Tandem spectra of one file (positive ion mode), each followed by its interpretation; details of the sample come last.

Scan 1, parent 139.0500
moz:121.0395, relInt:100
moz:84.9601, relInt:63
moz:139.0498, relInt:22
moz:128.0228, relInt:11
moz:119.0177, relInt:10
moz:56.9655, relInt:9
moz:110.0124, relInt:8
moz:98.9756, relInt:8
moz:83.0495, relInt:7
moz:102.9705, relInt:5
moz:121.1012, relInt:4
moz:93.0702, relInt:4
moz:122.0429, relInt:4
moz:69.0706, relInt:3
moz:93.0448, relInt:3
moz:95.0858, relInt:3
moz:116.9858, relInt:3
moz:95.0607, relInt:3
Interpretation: Peaks explained: 121.0395 C6H5N2O+, 83.0495 C5H7O+. Ion C6H7N2O2+, likely [M+H]+ of C6H6N2O2; structure open. It comes off at 1.5 min.
Chance of each structure for C6H6N2O2 [M+H]+: Urocanic acid, O=C(O)C=Cc1cnc[nH]1: 26%; 2-aminonicotinic acid, Nc1ncccc1C(=O)O: 10%; Nicoxamat, O=C(NO)c1cccnc1: 7%; none of these: 57%

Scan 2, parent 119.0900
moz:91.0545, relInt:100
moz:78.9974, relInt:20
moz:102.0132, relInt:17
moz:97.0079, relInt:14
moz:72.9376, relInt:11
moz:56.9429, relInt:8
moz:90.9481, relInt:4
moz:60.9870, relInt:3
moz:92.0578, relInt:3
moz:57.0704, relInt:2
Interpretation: Unknown. It comes off at 2.8 min.

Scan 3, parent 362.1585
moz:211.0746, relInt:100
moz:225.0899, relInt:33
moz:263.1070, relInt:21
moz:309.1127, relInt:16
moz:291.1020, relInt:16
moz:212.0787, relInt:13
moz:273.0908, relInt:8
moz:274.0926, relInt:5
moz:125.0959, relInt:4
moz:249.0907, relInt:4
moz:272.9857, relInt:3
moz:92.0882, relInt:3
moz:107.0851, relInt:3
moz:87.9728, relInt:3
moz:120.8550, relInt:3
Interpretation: Fragment formulas: 225.0899 C15H13O2+, 211.0746 C14H11O2+. Ion C19H24NO6+, likely [M+NH4]+ of C19H20O6; structure open. It comes off at 7.9 min.
Chance of each structure for C19H20O6 [M+NH4]+: carpinontriol B, O=C1CCc2ccc(O)c(c2)-c2cc(ccc2O)CC(O)C(O)C1O: 18%; Carpinontriol A, O=C1CC(O)C(O)Cc2ccc(O)c(c2)-c2cc(ccc2O)CC1O: 8%; O=C1CC(O)Cc2ccc(O)c(c2)-c2cc(ccc2O)CC(O)C1O: 8%; none of these: 66%

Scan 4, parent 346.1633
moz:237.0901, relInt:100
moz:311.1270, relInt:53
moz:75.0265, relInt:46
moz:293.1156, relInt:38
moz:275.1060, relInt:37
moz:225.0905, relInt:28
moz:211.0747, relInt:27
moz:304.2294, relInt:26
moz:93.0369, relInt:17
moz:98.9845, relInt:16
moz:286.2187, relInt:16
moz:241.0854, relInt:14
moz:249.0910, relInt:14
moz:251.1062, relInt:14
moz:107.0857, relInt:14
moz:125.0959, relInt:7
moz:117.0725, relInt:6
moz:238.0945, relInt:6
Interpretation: Ion C19H24NO5+, likely [M+NH4]+ of C19H20O5; structure open. Likely class: Diarylheptanoids. It comes off at 8.0 min.

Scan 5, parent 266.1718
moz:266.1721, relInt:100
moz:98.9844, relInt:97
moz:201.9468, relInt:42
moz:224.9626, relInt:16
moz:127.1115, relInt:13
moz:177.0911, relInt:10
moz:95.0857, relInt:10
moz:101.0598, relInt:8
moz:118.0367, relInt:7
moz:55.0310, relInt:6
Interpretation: Ion C13H25NNaO3+, likely [M+Na]+ of C13H25NO3; structure open. Likely class: Fatty Acyls. This ion alone may not settle the call. It comes off at 8.5 min.

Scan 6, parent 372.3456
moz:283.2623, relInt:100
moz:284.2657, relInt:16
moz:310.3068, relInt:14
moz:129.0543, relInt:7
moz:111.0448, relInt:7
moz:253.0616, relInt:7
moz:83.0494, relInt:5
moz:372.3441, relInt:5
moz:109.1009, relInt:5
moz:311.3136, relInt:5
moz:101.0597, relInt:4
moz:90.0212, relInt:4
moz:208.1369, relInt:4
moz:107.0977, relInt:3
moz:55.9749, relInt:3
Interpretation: Assigned ions: 283.2623 C18H35O2+, 129.0543 C6H9O3+, 111.0448 C6H7O2+, 83.0494 C5H7O+. The ion is C22H46NO3+. It comes off at 8.5 min.

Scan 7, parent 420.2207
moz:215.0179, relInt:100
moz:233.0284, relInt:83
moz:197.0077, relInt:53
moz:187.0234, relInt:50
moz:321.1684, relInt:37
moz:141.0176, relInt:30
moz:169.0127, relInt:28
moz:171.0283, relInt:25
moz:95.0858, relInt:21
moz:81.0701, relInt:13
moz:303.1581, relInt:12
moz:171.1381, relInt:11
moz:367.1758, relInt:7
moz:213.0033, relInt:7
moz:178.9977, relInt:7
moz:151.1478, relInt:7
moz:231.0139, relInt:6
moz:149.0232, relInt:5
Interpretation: Peaks explained: 233.0284 C8H9O8+, 215.0179 C8H7O7+, 197.0077 C8H5O6+, 187.0234 C7H7O6+. Ion C19H34NO9+, likely [M+NH4]+ of C19H30O9; structure open. It comes off at 8.6 min.

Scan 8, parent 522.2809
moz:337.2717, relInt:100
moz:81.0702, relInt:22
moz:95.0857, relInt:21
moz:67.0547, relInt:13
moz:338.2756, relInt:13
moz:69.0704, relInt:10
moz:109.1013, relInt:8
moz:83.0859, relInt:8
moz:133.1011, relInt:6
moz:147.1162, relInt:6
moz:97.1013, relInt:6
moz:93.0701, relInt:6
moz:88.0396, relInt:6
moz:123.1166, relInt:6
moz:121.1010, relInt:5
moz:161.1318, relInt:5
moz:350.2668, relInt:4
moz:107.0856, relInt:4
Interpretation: Fragment formulas: 337.2717 C21H37O3+, 109.1013 C8H13+, 95.0857 C7H11+, 81.0702 C6H9+, 69.0704 C5H9+, 67.0547 C5H7+. The ion is C24H45NO9P+. Likely class: Glycerophospholipids. It comes off at 9.0 min.

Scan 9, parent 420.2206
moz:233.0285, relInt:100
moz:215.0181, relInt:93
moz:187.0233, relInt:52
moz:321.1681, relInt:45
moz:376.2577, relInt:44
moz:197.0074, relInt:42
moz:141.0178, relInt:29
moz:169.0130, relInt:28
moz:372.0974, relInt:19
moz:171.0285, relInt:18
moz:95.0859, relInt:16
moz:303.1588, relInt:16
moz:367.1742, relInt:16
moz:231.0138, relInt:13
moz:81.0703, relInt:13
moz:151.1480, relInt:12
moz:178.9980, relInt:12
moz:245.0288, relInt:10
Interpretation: Fragments: 233.0285 C8H9O8+, 215.0181 C8H7O7+, 187.0233 C7H7O6+. Ion C19H34NO9+, likely [M+NH4]+ of C19H30O9; structure open. It comes off at 9.2 min.

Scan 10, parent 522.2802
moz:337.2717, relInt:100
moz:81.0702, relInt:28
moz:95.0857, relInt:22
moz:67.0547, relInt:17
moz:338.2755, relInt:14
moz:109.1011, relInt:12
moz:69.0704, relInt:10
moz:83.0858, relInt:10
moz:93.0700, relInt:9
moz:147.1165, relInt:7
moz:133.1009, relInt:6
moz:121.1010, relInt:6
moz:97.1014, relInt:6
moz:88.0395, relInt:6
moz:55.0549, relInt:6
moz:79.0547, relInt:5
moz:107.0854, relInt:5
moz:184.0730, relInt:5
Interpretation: Assigned ions: 337.2717 C21H37O3+, 95.0857 C7H11+, 81.0702 C6H9+, 67.0547 C5H7+. The ion is C24H45NO9P+. Likely class: Glycerophospholipids. It comes off at 9.4 min.

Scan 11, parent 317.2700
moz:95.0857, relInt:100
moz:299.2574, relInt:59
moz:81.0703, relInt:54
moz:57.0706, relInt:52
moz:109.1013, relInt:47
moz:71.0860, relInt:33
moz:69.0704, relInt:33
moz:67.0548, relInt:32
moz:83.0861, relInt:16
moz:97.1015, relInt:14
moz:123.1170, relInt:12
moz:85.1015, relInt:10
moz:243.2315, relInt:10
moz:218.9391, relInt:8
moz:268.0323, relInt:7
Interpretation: Best ion formula, uncertain: C18H37O4+. This ion alone may not settle the call. It comes off at 10.9 min.

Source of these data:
Listed for the study as a whole: Bacteria, Fungi
MS platform: Q Exactive Plus
This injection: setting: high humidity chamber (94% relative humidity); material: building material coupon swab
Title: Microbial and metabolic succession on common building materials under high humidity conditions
